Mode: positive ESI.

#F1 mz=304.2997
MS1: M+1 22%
{"mzs": [50.062, 58.065, 91.054, 91.967, 193.805, 212.237, 304.300], "intensities": [2, 30, 100, 2, 2, 24, 32], "assignment": ["", "C3H8N+", "C7H7+", "", "", "C14H30N+", "C21H38N+ precursor"]}
Annotation: The ion is C21H38N+. Likely class: Benzene and substituted derivatives. Confidence 1.00. Eluted at 16.6 min. Collision energy 50.

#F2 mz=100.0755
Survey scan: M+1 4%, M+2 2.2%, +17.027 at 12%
{"mzs": [56.049, 72.045, 94.946, 95.933, 100.076], "intensities": [29, 8, 7, 9, 100], "assignment": ["C3H6N+", "C3H6NO+", "", "", "C5H10NO+ precursor"]}
Annotation: The ion is C5H10NO+. Confidence 1.00. Eluted at 16.5 min. Collision energy 50.
Ranked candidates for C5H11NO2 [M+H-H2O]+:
  5-aminopentanoate, NCCCCC(=O)O, p=26%
  something else, p=74%

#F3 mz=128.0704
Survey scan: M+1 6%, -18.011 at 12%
{"mzs": [55.054, 65.057, 70.065, 82.065, 86.060, 100.076, 128.071], "intensities": [33, 18, 59, 100, 26, 84, 55], "assignment": ["C4H7+", "", "C4H8N+", "C5H8N+", "C4H8NO+", "C5H10NO+", "C6H10NO2+ precursor"]}
Annotation: The ion is C6H10NO2+. Confidence 0.99. Eluted at 16.6 min. Collision energy 50.
Ranked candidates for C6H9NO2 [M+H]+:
  5,6,7,7a-tetrahydro-3H-pyrrolo[1,2-c][1,3]oxazol-1-one, O=C1OCN2CCCC12, p=21%
  something else, p=79%

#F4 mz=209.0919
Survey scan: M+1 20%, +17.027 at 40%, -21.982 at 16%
{"mzs": [70.065, 84.045, 118.893, 181.097], "intensities": [100, 77, 28, 47], "assignment": ["C4H8N+", "C4H6NO+", "", "C9H13N2O2+"]}
Annotation: The ion is C10H13N2O3+. Likely class: Carboxylic acids and derivatives. Confidence 0.97. Eluted at 16.6 min. Collision energy 50.

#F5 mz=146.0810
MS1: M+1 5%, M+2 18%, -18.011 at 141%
{"mzs": [44.028, 56.049, 57.033, 58.995, 100.022, 146.081], "intensities": [29, 53, 100, 37, 35, 75], "assignment": ["", "C3H6N+", "C3H5O+", "", "", "C6H12NO3+ precursor"]}
Annotation: The ion is C6H12NO3+. Confidence 0.98. Eluted at 16.6 min. Collision energy 50.

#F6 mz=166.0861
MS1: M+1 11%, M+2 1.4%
{"mzs": [93.070, 103.054, 107.049, 120.081, 147.833], "intensities": [3, 15, 4, 100, 3], "assignment": ["", "C8H7+", "", "C8H10N+ phenylalanine immonium", ""]}
Annotation: [M+H]+ of C9H11NO2: Phenylalanine, NC(Cc1ccccc1)C(=O)O. Confidence 0.95. Eluted at 16.6 min. Collision energy 50.
Ranked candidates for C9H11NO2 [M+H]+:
  Phenylalanine, NC(Cc1ccccc1)C(=O)O, p=95%
  something else, p=5%

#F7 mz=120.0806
{"mzs": [45.990, 56.049, 74.060, 91.054, 93.070, 103.054, 120.081], "intensities": [4, 25, 26, 5, 5, 41, 100], "assignment": ["", "C3H6N+", "", "C7H7+", "C7H9+", "C8H7+", "C8H10N+ precursor"]}
Annotation: The ion is C8H10N+. Possibly formed in the source. Confidence 1.00. Eluted at 16.6 min. Collision energy 50.

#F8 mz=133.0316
{"mzs": [57.034, 61.011, 87.026, 105.964, 113.851], "intensities": [25, 100, 87, 26, 26], "assignment": ["C3H5O+", "C2H5S+", "C4H7S+", "", ""]}
Annotation: The ion is C5H9O2S+. Confidence 0.96. Eluted at 16.6 min. Collision energy 50.

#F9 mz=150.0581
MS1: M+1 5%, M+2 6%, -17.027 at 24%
{"mzs": [56.049, 61.011, 83.897, 87.027, 102.055, 104.053, 109.075, 128.996, 133.032], "intensities": [100, 91, 14, 16, 20, 39, 16, 14, 25], "assignment": ["C3H6N+", "C2H5S+", "", "C4H7S+", "C4H8NO2+", "C4H10NS+", "", "", "C5H9O2S+"]}
Annotation: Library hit: Methionine; C5H11NO2S; [M+H]+; CSCCC(N)C(=O)O. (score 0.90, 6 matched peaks). Eluted at 16.6 min. Collision energy 50.

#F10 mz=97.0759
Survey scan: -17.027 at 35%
{"mzs": [69.045, 91.877, 97.076], "intensities": [48, 17, 100], "assignment": ["C3H5N2+", "", "C5H9N2+ precursor"]}
Annotation: The ion is C5H9N2+. Another ion of the same compound would help confirm this. Confidence 0.94. Eluted at 16.6 min. Collision energy 50.

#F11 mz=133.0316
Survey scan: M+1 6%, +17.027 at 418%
{"mzs": [44.979, 61.011, 77.006, 85.028, 87.026, 87.100], "intensities": [57, 100, 24, 23, 70, 55], "assignment": ["CHS+", "C2H5S+", "C2H5OS+", "C4H5O2+", "C4H7S+", ""]}
Annotation: The ion is C5H9O2S+. Confidence 1.00. Eluted at 16.6 min. Collision energy 50.

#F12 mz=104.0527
{"mzs": [55.019, 56.049, 58.065, 61.011], "intensities": [22, 96, 46, 100], "assignment": ["", "C3H6N+", "C3H8N+", "C2H5S+"]}
Annotation: The ion is C4H10NS+. Possibly formed in the source. Confidence 1.00. Eluted at 16.5 min. Collision energy 50.

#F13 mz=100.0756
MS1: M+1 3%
{"mzs": [55.054, 56.049, 56.957, 86.925, 100.076], "intensities": [11, 17, 9, 8, 100], "assignment": ["C4H7+", "C3H6N+", "", "", "C5H10NO+ precursor"]}
Annotation: The ion is C5H10NO+. Confidence 1.00. Eluted at 16.6 min. Collision energy 50.
Ranked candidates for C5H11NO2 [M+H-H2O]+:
  5-aminopentanoate, NCCCCC(=O)O, p=26%
  something else, p=74%

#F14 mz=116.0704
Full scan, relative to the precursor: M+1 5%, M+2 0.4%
{"mzs": [70.065, 116.071], "intensities": [100, 22], "assignment": ["C4H8N+", "C5H10NO2+ precursor"]}
Annotation: The ion is C5H10NO2+. Another ion of the same compound would help confirm this. Confidence 0.98. Eluted at 16.5 min. Collision energy 50.

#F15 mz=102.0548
{"mzs": [41.039, 43.054, 56.049, 58.899, 86.092], "intensities": [13, 20, 100, 12, 12], "assignment": ["C3H5+", "C3H7+", "C3H6N+", "", ""]}
Annotation: The ion is C4H8NO2+. Possibly formed in the source. Confidence 1.00. Eluted at 16.6 min. Collision energy 50.

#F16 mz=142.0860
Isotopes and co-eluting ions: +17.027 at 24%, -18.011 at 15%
{"mzs": [70.065, 70.973, 96.081, 142.087], "intensities": [100, 32, 34, 66], "assignment": ["C4H8N+", "", "C6H10N+", "C7H12NO2+ precursor"]}
Annotation: The ion is C7H12NO2+. Confidence 0.99. Eluted at 16.6 min. Collision energy 50.

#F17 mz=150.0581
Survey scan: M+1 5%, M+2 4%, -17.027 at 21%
{"mzs": [45.016, 56.049, 61.011, 67.002, 89.117, 102.055, 104.053, 133.031], "intensities": [18, 100, 84, 14, 15, 20, 42, 18], "assignment": ["", "C3H6N+", "C2H5S+", "", "", "C4H8NO2+", "C4H10NS+", "C5H9O2S+"]}
Annotation: C5H11NO2S, seen as [M+H]+. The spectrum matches Methionine, CSCCC(N)C(=O)O (MSI level 2). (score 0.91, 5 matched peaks). Eluted at 16.6 min. Collision energy 50.

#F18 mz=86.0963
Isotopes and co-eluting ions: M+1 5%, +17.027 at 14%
{"mzs": [41.038, 43.054, 44.049, 58.065, 69.034, 69.070, 71.990, 86.096], "intensities": [7, 5, 24, 5, 3, 11, 3, 100], "assignment": ["C3H5+", "C3H7+", "C2H6N+", "C3H8N+", "", "C5H9+", "", "C5H12N+ precursor"]}
Annotation: The ion is C5H12N+. Possibly formed in the source. Confidence 1.00. Eluted at 16.6 min. Collision energy 50.

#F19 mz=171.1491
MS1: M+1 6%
{"mzs": [46.065, 55.054, 72.044, 89.072], "intensities": [46, 57, 100, 46], "assignment": ["C2H8N+", "C4H7+", "C3H6NO+", "C3H9N2O+"]}
Annotation: [M+H]+ of C9H18N2O: 3-Cyclohexyl-1,1-dimethylurea, CN(C)C(=O)NC1CCCCC1, or an isomer much like it. Likely class: Organic carbonic acids and derivatives. Confidence 0.95. Eluted at 16.6 min. Collision energy 50.
Ranked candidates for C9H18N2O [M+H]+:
  3-Cyclohexyl-1,1-dimethylurea, CN(C)C(=O)NC1CCCCC1, p=46%
  something else, p=54%

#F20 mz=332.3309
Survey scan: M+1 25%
{"mzs": [58.065, 91.054, 240.269, 317.846, 332.331], "intensities": [40, 100, 25, 2, 45], "assignment": ["C3H8N+", "C7H7+", "C16H34N+", "", "C23H42N+ precursor"]}
Annotation: [M]+ of C23H42N: Benzyl-dimethyl-tetradecylammonium, CCCCCCCCCCCCCC[N+](C)(C)Cc1ccccc1, or an isomer much like it. Confidence 0.97. Eluted at 16.6 min. Collision energy 50.
Ranked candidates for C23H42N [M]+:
  Benzyl-dimethyl-tetradecylammonium, CCCCCCCCCCCCCC[N+](C)(C)Cc1ccccc1, p=97%
  something else, p=3%

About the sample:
Mass spectrometer: Thermo Orbitrap Exploris 240
This injection: run type: blank; material: Bacterial cells
Dataset: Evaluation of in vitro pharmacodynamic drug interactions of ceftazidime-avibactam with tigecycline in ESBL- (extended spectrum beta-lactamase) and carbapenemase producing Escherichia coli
